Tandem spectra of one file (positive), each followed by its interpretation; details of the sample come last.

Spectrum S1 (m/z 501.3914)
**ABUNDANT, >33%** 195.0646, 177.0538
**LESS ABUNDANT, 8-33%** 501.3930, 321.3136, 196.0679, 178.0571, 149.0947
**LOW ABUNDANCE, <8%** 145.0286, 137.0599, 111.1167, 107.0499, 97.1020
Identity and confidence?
Ion formula C32H53O4+; adduct and structure open. Likely class: Cinnamic acids and derivatives. It comes off at 1012 s.
Annotated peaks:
  107.0499: C7H7O+
  137.0599: C8H9O2+
  149.0947: C10H13O+
  177.0538: C10H9O3+
  195.0646: C10H11O4+
  321.3136: C22H41O+
  501.3930: C32H53O4+ precursor

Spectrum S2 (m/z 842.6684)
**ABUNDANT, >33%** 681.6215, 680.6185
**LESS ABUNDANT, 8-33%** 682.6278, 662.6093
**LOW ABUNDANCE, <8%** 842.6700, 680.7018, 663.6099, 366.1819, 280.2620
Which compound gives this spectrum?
Ion formula C48H92NO10+; adduct and structure open. Likely class: Sphingolipids. It comes off at 1014 s.
Annotated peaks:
  662.6093: C42H80NO4+
  680.6185: C42H82NO5+
  842.6700: C48H92NO10+ precursor

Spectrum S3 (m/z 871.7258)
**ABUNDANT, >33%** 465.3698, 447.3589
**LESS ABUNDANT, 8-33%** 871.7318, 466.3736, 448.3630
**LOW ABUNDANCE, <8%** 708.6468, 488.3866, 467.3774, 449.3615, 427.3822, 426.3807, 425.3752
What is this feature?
Ion formula C60H96NaO2+; adduct and structure open. This ion alone may not settle the call. It comes off at 1017 s.

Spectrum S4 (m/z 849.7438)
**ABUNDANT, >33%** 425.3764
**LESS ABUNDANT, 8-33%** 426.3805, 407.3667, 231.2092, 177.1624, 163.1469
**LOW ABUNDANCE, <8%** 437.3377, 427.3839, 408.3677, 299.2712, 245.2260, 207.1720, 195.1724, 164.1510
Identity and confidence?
Ion formula C60H97O2+; adduct and structure open. It comes off at 1018 s.
Annotated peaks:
  163.1469: C12H19+
  177.1624: C13H21+
  195.1724: C13H23O+
  231.2092: C17H27+
  245.2260: C18H29+
  299.2712: C22H35+
  407.3667: C30H47+
  425.3764: C30H49O+

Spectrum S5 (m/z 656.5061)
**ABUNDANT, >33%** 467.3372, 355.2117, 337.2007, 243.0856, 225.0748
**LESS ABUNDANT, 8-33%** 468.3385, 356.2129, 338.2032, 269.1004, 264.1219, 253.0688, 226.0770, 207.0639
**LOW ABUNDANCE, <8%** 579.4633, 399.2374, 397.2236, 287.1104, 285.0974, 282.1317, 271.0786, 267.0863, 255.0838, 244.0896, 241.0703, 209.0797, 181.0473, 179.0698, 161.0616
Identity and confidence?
C37H70NO8+; most likely C37H66O8 as [M+NH4]+. No structure assigned. Likely class: Carboxylic acids and derivatives. It comes off at 1019 s.
Annotated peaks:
  179.0698: C10H11O3+
  207.0639: C11H11O4+
  209.0797: C11H13O4+
  225.0748: C11H13O5+
  241.0703: C11H13O6+
  243.0856: C11H15O6+
  253.0688: C12H13O6+
  255.0838: C12H15O6+
  264.1219: C14H18NO4+
  267.0863: C13H15O6+
  269.1004: C13H17O6+
  271.0786: C12H15O7+
  282.1317: C14H20NO5+
  285.0974: C13H17O7+
  287.1104: C13H19O7+
  337.2007: C19H29O5+
  355.2117: C19H31O6+
  467.3372: C27H47O6+
  579.4633: C35H63O6+ (C2H7NO2 lost)

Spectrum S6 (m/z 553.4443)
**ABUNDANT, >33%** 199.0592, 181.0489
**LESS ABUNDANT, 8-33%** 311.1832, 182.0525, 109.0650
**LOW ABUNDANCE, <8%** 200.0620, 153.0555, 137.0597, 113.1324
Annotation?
C33H61O6+; most likely C33H60O6 as [M+H]+. No structure assigned. It comes off at 1030 s.
Annotated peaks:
  109.0650: C7H9O+
  153.0555: C8H9O3+
  181.0489: C9H9O4+
  199.0592: C9H11O5+
  311.1832: C17H27O5+
Candidates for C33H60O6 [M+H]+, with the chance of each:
  tris(2-ethylhexyl) cyclohexane-1,2,4-tricarboxylate, CCCCC(CC)COC(=O)C1CCC(C(=O)OCC(CC)CCCC)C(C(=O)OCC(CC)CCCC)C1: 0.13
  tris(2-ethylhexyl) cyclohexane-1,2,3-tricarboxylate, CCCCC(CC)COC(=O)C1CCCC(C(=O)OCC(CC)CCCC)C1C(=O)OCC(CC)CCCC: 0.13
  trioctyl cyclohexane-1,3,5-tricarboxylate, CCCCCCCCOC(=O)C1CC(C(=O)OCCCCCCCC)CC(C(=O)OCCCCCCCC)C1: 0.06
  tris(2-ethylhexyl) cyclohexane-1,3,5-tricarboxylate, CCCCC(CC)COC(=O)C1CC(C(=O)OCC(CC)CCCC)CC(C(=O)OCC(CC)CCCC)C1: 0.04
  tris(6-methylheptyl) cyclohexane-1,3,5-tricarboxylate, CC(C)CCCCCOC(=O)C1CC(C(=O)OCCCCCC(C)C)CC(C(=O)OCCCCCC(C)C)C1: 0.03
  other: 0.61

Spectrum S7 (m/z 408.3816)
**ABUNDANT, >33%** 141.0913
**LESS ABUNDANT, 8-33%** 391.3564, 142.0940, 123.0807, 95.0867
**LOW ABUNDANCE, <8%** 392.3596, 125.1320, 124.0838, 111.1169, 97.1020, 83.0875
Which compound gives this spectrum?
Ion formula C26H50NO2+; adduct and structure open. It comes off at 1034 s.
Annotated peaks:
  95.0867: C7H11+
  97.1020: C7H13+
  111.1169: C8H15+
  123.0807: C8H11O+
  141.0913: C8H13O2+
  391.3564: C26H47O2+ (NH3 lost)

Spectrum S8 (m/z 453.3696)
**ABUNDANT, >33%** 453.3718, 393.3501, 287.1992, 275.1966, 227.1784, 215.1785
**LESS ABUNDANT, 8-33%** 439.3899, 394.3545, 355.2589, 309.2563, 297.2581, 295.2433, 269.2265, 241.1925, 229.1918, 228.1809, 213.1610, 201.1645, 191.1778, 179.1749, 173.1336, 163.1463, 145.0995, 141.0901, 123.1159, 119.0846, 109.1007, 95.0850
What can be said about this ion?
Ion formula C31H49O2+; adduct and structure open. It comes off at 1037 s.
Annotated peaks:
  95.0850: C7H11+
  109.1007: C8H13+
  119.0846: C9H11+
  123.1159: C9H15+
  141.0901: C8H13O2+
  145.0995: C11H13+
  163.1463: C12H19+
  173.1336: C13H17+
  191.1778: C14H23+
  201.1645: C15H21+
  213.1610: C16H21+
  215.1785: C16H23+
  227.1784: C17H23+
  241.1925: C18H25+
  269.2265: C20H29+
  287.1992: C19H27O2+
  295.2433: C22H31+
  297.2581: C22H33+
  309.2563: C23H33+
  355.2589: C24H35O2+ (C7H14 lost)
  393.3501: C29H45+ (C2H4O2 lost)
  453.3718: C31H49O2+ precursor
Candidates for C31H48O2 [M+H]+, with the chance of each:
  C=C(CCC(C)C1CCC2C3=CCC4C(C)C(OC(C)=O)CCC4(C)C3=CCC21C)C(C)C (in silico): 0.07
  CC=C(CCC(C)C1CC=C2C3=C(CCC21C)C1(C)CCC(OC(C)=O)CC1CC3)C(C)C: 0.03
  other: 0.90

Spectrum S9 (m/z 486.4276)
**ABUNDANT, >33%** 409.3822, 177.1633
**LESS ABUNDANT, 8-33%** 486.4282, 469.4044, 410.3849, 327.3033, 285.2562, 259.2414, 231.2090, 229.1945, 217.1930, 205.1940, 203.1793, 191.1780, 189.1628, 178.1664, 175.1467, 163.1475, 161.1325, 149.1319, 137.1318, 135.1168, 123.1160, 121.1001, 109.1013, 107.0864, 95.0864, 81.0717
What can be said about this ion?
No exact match. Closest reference: 6a-Acetoxy-17(21)-hopene, CC(=O)OC1CC2(C)C(CCC3C4(C)CCC(C(C)C)=C4CCC32C)C2(C)CCCC(C)(C)C12 ([M+H]+ 469.4040), shifted by +17.0265 (+H3N). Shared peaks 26, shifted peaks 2. That gives C32H56NO2+. The link is tentative. It comes off at 1047 s.
Annotated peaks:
  107.0864: C8H11+
  109.1013: C8H13+
  121.1001: C9H13+
  135.1168: C10H15+
  137.1318: C10H17+
  149.1319: C11H17+
  163.1475: C12H19+
  175.1467: C13H19+
  177.1633: C13H21+
  189.1628: C14H21+
  191.1780: C14H23+
  203.1793: C15H23+
  205.1940: C15H25+
  217.1930: C16H25+
  231.2090: C17H27+
  259.2414: C19H31+
  285.2562: C21H33+
  486.4282: C32H56NO2+ precursor

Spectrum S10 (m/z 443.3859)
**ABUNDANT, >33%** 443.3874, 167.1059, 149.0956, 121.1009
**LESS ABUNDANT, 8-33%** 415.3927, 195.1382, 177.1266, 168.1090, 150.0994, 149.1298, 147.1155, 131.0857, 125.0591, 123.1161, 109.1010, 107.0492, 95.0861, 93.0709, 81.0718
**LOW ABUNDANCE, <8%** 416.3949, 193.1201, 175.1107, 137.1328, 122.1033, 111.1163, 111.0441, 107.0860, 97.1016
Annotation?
Ion formula C30H51O2+; adduct and structure open. It comes off at 1080 s.
Annotated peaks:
  93.0709: C7H9+
  95.0861: C7H11+
  97.1016: C7H13+
  107.0492: C7H7O+
  107.0860: C8H11+
  109.1010: C8H13+
  111.0441: C6H7O2+
  111.1163: C8H15+
  121.1009: C9H13+
  123.1161: C9H15+
  125.0591: C7H9O2+
  131.0857: C10H11+
  137.1328: C10H17+
  147.1155: C11H15+
  149.0956: C10H13O+
  167.1059: C10H15O2+
  175.1107: C12H15O+
  177.1266: C12H17O+
  193.1201: C12H17O2+
  195.1382: C12H19O2+
  415.3927: C29H51O+ (CO lost)
  443.3874: C30H51O2+ precursor

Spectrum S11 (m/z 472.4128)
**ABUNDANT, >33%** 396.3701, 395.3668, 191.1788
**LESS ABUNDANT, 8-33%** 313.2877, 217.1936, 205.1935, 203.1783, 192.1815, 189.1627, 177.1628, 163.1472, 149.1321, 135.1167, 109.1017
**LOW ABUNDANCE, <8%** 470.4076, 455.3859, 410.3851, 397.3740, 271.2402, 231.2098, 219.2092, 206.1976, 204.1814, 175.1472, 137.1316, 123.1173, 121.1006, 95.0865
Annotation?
C31H54NO2+; most likely C31H50O2 as [M+NH4]+. No structure assigned. It comes off at 1080 s.
Annotated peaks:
  95.0865: C7H11+
  109.1017: C8H13+
  121.1006: C9H13+
  123.1173: C9H15+
  135.1167: C10H15+
  149.1321: C11H17+
  163.1472: C12H19+
  177.1628: C13H21+
  189.1627: C14H21+
  191.1788: C14H23+
  203.1783: C15H23+
  205.1935: C15H25+
  217.1936: C16H25+
  219.2092: C16H27+
  313.2877: C23H37+
  395.3668: C29H47+ (C2H7NO2 lost)
  455.3859: C31H51O2+ (NH3 lost)

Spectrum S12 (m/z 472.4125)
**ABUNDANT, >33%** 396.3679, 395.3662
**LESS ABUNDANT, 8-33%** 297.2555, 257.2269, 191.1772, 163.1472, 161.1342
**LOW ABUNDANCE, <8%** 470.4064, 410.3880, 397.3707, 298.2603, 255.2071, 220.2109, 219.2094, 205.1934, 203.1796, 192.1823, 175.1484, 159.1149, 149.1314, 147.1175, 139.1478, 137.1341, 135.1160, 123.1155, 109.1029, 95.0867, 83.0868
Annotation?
C31H54NO2+; most likely C31H50O2 as [M+NH4]+. No structure assigned. It comes off at 1104 s.
Annotated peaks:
  83.0868: C6H11+
  95.0867: C7H11+
  123.1155: C9H15+
  135.1160: C10H15+
  137.1341: C10H17+
  139.1478: C10H19+
  147.1175: C11H15+
  149.1314: C11H17+
  159.1149: C12H15+
  163.1472: C12H19+
  175.1484: C13H19+
  191.1772: C14H23+
  203.1796: C15H23+
  205.1934: C15H25+
  219.2094: C16H27+
  257.2269: C19H29+
  297.2555: C22H33+
  395.3662: C29H47+ (C2H7NO2 lost)

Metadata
Source: Euphorbia milii
Acquired on: Maxis II q-TOF
Preparation in this study: Plant extracts analysed on a Maxis II q-TOF with MS2 acquisition; solvent blanks and pooled QC injections interspersed.
This injection: material: stem
Dataset: Various plant parts
